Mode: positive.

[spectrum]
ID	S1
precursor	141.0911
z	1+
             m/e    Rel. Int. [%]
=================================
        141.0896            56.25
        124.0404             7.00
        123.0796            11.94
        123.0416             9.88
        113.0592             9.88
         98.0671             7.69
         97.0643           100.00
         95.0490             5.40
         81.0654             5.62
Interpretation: Composition C8H13O2+; not identified further. (p = 1.00). Elutes at 0.7 min.
Peaks:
m/z 95.0490 C6H7O+ (C2H6O lost)
m/z 97.0643 C6H9O+ (C2H4O lost)
m/z 113.0592 C6H9O2+ (C2H4 lost)
m/z 123.0796 C8H11O+ (H2O lost)
m/z 141.0896 C8H13O2+ (precursor)

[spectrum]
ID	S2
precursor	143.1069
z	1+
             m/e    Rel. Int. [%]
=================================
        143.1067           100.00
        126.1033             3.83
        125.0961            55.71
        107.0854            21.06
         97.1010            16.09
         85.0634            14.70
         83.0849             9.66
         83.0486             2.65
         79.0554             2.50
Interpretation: Ion C8H15O2+, likely [M+H]+ of C8H14O2; structure open. (p = 0.78). Elutes at 0.8 min.
Peaks:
m/z 83.0486 C5H7O+ (C3H8O lost)
m/z 83.0849 C6H11+ (C2H4O2 lost)
m/z 97.1010 C7H13+ (CH2O2 lost)
m/z 107.0854 C8H11+ (2 H2O lost)
m/z 125.0961 C8H13O+ (H2O lost)
m/z 143.1067 C8H15O2+ (precursor)

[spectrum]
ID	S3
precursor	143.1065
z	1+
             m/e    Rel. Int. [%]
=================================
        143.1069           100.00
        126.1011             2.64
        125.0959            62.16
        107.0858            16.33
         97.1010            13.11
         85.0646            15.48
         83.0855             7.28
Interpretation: Ion C8H15O2+, likely [M+H]+ of C8H14O2; structure open. (p = 0.78). Elutes at 0.9 min.
Peaks:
m/z 83.0855 C6H11+ (C2H4O2 lost)
m/z 85.0646 C5H9O+ (C3H6O lost)
m/z 97.1010 C7H13+ (CH2O2 lost)
m/z 107.0858 C8H11+ (2 H2O lost)
m/z 125.0959 C8H13O+ (H2O lost)
m/z 143.1069 C8H15O2+ (precursor)

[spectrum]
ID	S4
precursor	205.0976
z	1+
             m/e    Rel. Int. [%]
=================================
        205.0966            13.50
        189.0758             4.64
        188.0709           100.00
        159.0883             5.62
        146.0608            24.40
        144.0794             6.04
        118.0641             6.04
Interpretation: Putatively Tryptophan (C11H12N2O2, [M+H]+): NC(Cc1c[nH]c2ccccc12)C(=O)O The isomer O=C(O)CNCc1c[nH]c2ccccc12 fits about as well. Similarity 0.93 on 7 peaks. Elutes at 0.9 min.
Peaks:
m/z 118.0641 C8H8N+ (C3H5NO2 lost)
m/z 146.0608 C9H8NO+ (C2H5NO lost)
m/z 188.0709 C11H10NO2+ (NH3 lost)
m/z 205.0966 C11H13N2O2+ (precursor)

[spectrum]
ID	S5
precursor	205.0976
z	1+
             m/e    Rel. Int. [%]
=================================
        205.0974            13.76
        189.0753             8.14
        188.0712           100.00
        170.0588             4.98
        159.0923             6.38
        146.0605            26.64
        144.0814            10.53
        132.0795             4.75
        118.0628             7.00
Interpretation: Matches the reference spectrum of Tryptophan. Formula C11H12N2O2, ion [M+H]+, structure NC(Cc1c[nH]c2ccccc12)C(=O)O. Could also be O=C(O)CNCc1c[nH]c2ccccc12. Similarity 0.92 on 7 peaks. Elutes at 0.9 min.
Peaks:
m/z 144.0814 C10H10N+ (CH3NO2 lost)
m/z 146.0605 C9H8NO+ (C2H5NO lost)
m/z 159.0923 C10H11N2+ (CH2O2 lost)
m/z 188.0712 C11H10NO2+ (NH3 lost)
m/z 205.0974 C11H13N2O2+ (precursor)

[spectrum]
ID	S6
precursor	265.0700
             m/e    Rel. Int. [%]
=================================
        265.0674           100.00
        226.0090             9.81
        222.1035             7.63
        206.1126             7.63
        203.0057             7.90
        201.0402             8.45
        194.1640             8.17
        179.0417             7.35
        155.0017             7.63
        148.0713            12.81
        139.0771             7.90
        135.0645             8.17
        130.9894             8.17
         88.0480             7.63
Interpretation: Unassigned. Elutes at 1.2 min.

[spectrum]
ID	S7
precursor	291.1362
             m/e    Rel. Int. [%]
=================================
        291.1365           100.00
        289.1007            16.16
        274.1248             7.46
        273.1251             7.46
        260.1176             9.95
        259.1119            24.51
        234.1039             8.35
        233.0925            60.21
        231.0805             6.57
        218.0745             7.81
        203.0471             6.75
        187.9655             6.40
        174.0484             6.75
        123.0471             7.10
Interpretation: Unknown. Elutes at 1.3 min.

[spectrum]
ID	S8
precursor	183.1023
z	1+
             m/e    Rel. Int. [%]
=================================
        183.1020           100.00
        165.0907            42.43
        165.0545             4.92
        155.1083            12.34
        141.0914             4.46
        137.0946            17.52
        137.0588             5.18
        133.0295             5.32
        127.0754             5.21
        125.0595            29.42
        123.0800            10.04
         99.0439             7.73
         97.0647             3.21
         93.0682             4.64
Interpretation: Ion C10H15O3+, likely [M+H]+ of C10H14O3; structure open. (p = 0.95). Elutes at 1.4 min.
Peaks:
m/z 97.0647 C6H9O+ (C4H6O2 lost)
m/z 99.0439 C5H7O2+ (C5H8O lost)
m/z 123.0800 C8H11O+ (C2H4O2 lost)
m/z 125.0595 C7H9O2+ (C3H6O lost)
m/z 127.0754 C7H11O2+ (C3H4O lost)
m/z 137.0588 C8H9O2+ (C2H6O lost)
m/z 141.0914 C8H13O2+ (C2H2O lost)
m/z 165.0907 C10H13O2+ (H2O lost)
m/z 183.1020 C10H15O3+ (precursor)

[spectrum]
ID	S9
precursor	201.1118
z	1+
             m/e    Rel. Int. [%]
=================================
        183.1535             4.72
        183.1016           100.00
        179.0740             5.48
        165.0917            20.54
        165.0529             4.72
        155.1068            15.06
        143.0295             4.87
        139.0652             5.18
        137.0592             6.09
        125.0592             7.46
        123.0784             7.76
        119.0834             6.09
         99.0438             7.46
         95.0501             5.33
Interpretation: Composition C10H17O4+; not identified further. (p = 0.98). Elutes at 1.4 min.
Peaks:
m/z 99.0438 C5H7O2+
m/z 125.0592 C7H9O2+ (C3H8O2 lost)
m/z 137.0592 C8H9O2+ (C2H8O2 lost)
m/z 155.1068 C9H15O2+ (CH2O2 lost)
m/z 165.0917 C10H13O2+ (2 H2O lost)
m/z 183.1016 C10H15O3+ (H2O lost)

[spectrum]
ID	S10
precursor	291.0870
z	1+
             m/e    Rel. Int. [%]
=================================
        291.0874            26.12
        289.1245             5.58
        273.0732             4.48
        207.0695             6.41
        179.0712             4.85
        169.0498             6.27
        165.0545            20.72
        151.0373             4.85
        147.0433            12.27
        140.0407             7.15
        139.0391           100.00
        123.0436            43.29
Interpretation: epicatechin, C15H14O6, [M+H]+, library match (level 2). SMILES Oc1cc(O)c2c(c1)OC(c1ccc(O)c(O)c1)C(O)C2 The isomer 3`,4,4`,5,7-Pentahydroxyflavan (Oc1cc(O)c2c(c1)OC(c1ccc(O)c(O)c1)CC2O) fits about as well. Elutes at 1.6 min.
Peaks:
m/z 123.0436 C7H7O2+
m/z 139.0391 C7H7O3+
m/z 147.0433 C9H7O2+
m/z 165.0545 C9H9O3+
m/z 169.0498 C8H9O4+
m/z 291.0874 C15H15O6+ (precursor)

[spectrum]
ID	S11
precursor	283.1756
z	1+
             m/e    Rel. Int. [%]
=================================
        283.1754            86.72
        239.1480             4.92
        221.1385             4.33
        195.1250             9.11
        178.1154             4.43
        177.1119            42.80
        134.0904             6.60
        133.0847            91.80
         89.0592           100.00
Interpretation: Hexaethylene glycol, C12H26O7, [M+H]+, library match (level 2). SMILES OCCOCCOCCOCCOCCOCCO. Class: Organic oxygen compounds / Organooxygen compounds. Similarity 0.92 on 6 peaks. Elutes at 1.7 min.
Peaks:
m/z 89.0592 C4H9O2+
m/z 177.1119 C8H17O4+
m/z 239.1480 C10H23O6+ (C2H4O lost)
m/z 283.1754 C12H27O7+ (precursor)

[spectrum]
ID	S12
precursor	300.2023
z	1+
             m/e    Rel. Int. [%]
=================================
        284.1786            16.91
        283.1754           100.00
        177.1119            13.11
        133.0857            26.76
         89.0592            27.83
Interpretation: [M+NH4]+ of C12H26O7: Hexaethylene glycol, OCCOCCOCCOCCOCCOCCO. (p = 0.96). Elutes at 1.7 min.
Peaks:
m/z 89.0592 C4H9O2+
m/z 133.0857 C6H13O3+
m/z 283.1754 C12H27O7+ (NH3 lost)
Ranked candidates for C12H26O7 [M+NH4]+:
Hexaethylene glycol, OCCOCCOCCOCCOCCOCCO 96%
not listed 4%

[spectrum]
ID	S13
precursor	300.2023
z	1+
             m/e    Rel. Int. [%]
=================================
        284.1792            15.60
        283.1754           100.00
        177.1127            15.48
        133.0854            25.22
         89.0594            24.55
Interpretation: [M+NH4]+ of C12H26O7: Hexaethylene glycol, OCCOCCOCCOCCOCCOCCO. Class: Organooxygen compounds. (p = 0.96). Elutes at 1.7 min.
Peaks:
m/z 89.0594 C4H9O2+
m/z 133.0854 C6H13O3+
m/z 283.1754 C12H27O7+ (NH3 lost)
Ranked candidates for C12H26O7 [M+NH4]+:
Hexaethylene glycol, OCCOCCOCCOCCOCCOCCO 96%
not listed 4%

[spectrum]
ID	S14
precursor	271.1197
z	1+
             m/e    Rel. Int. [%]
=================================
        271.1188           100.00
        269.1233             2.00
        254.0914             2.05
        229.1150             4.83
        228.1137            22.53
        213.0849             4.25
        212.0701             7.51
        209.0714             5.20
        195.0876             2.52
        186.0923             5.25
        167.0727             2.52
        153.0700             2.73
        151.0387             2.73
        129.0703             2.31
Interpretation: Formula C14H14N4O2 ([M+H]+), rings plus double bonds: 10. No structure assigned. Elutes at 1.7 min.
Peaks:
m/z 129.0703 C10H9+
m/z 153.0700 C12H9+
m/z 167.0727 C12H9N+•
m/z 195.0876 C8H11N4O2+ (C6H4 lost)
m/z 209.0714 C13H9N2O+ (CH6N2O lost)
m/z 212.0701 C13H10NO2+ (CH5N3 lost)
m/z 228.1137 C13H14N3O+ (HNCO lost)
m/z 254.0914 C14H12N3O2+ (NH3 lost)
m/z 271.1188 C14H15N4O2+ (precursor)

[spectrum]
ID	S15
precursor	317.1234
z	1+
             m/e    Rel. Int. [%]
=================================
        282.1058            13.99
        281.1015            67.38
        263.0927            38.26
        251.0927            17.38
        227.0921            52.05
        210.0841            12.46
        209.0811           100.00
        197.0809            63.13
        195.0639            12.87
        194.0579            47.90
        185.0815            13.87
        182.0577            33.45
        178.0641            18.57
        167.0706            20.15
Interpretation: Composition C14H21O8+; not identified further. (p = 1.00). Elutes at 2.0 min.
Peaks:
m/z 167.0706 C9H11O3+
m/z 182.0577 C9H10O4+•
m/z 185.0815 C9H13O4+
m/z 194.0579 C10H10O4+•
m/z 197.0809 C10H13O4+
m/z 209.0811 C11H13O4+
m/z 227.0921 C11H15O5+ (C3H6O3 lost)
m/z 281.1015 C14H17O6+ (2 H2O lost)

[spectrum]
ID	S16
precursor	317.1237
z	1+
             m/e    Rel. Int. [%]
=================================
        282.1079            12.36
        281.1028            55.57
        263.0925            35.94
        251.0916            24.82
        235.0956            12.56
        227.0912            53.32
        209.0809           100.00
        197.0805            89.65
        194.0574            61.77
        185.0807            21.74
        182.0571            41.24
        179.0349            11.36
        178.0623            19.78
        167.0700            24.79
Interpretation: Composition C14H21O8+; not identified further. (p = 1.00). Elutes at 2.0 min.
Peaks:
m/z 167.0700 C9H11O3+
m/z 178.0623 C10H10O3+•
m/z 182.0571 C9H10O4+•
m/z 185.0807 C9H13O4+
m/z 194.0574 C10H10O4+•
m/z 197.0805 C10H13O4+
m/z 209.0809 C11H13O4+
m/z 227.0912 C11H15O5+ (C3H6O3 lost)
m/z 235.0956 C13H15O4+ (CH6O4 lost)
m/z 251.0916 C13H15O5+ (CH6O3 lost)
m/z 281.1028 C14H17O6+ (2 H2O lost)

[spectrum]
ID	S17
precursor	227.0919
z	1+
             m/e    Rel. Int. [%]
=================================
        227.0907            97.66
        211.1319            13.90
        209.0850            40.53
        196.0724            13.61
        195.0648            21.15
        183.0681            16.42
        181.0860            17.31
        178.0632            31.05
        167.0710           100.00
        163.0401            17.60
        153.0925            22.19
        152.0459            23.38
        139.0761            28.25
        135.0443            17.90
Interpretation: Composition C11H15O5+; not identified further. (p = 0.97). Elutes at 2.0 min.
Peaks:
m/z 135.0443 C8H7O2+ (C3H8O3 lost)
m/z 139.0761 C8H11O2+ (C3H4O3 lost)
m/z 152.0459 C8H8O3+•
m/z 167.0710 C9H11O3+ (C2H4O2 lost)
m/z 178.0632 C10H10O3+•
m/z 181.0860 C10H13O3+ (CH2O2 lost)
m/z 195.0648 C10H11O4+ (CH4O lost)
m/z 196.0724 C10H12O4+•
m/z 227.0907 C11H15O5+ (precursor)

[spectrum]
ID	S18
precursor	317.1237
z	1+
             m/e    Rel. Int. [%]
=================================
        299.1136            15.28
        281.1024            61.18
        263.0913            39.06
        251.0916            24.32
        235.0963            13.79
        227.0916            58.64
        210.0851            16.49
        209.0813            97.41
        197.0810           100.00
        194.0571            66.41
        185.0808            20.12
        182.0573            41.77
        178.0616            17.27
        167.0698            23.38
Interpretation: Composition C14H21O8+; not identified further. (p = 1.00). Elutes at 2.0 min.
Peaks:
m/z 167.0698 C9H11O3+
m/z 178.0616 C10H10O3+•
m/z 182.0573 C9H10O4+•
m/z 185.0808 C9H13O4+
m/z 194.0571 C10H10O4+•
m/z 197.0810 C10H13O4+
m/z 209.0813 C11H13O4+
m/z 227.0916 C11H15O5+ (C3H6O3 lost)
m/z 235.0963 C13H15O4+ (CH6O4 lost)
m/z 251.0916 C13H15O5+ (CH6O3 lost)
m/z 263.0913 C14H15O5+ (3 H2O lost)
m/z 281.1024 C14H17O6+ (2 H2O lost)
m/z 299.1136 C14H19O7+ (H2O lost)

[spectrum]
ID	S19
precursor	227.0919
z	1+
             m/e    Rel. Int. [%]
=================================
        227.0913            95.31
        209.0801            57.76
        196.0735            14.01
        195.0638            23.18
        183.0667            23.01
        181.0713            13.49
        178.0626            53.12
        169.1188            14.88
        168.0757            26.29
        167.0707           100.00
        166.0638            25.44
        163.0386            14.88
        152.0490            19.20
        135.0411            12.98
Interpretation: Composition C11H15O5+; not identified further. (p = 0.91). Elutes at 2.0 min.
Peaks:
m/z 163.0386 C9H7O3+ (C2H8O2 lost)
m/z 167.0707 C9H11O3+ (C2H4O2 lost)
m/z 178.0626 C10H10O3+•
m/z 196.0735 C10H12O4+•
m/z 209.0801 C11H13O4+ (H2O lost)
m/z 227.0913 C11H15O5+ (precursor)

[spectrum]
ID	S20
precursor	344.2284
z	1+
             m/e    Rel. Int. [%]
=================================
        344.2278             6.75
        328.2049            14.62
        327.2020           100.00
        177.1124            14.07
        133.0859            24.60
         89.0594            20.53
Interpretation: [M+NH4]+ of C14H30O8: heptaethylene glycol, OCCOCCOCCOCCOCCOCCOCCO. Class: Organooxygen compounds. (p = 0.97). Elutes at 2.0 min.
Peaks:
m/z 89.0594 C4H9O2+
m/z 133.0859 C6H13O3+
m/z 177.1124 C8H17O4+
m/z 327.2020 C14H31O8+ (NH3 lost)
m/z 344.2278 C14H34NO8+ (precursor)
Ranked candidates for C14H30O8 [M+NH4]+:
heptaethylene glycol, OCCOCCOCCOCCOCCOCCOCCO 97%
not listed 3%
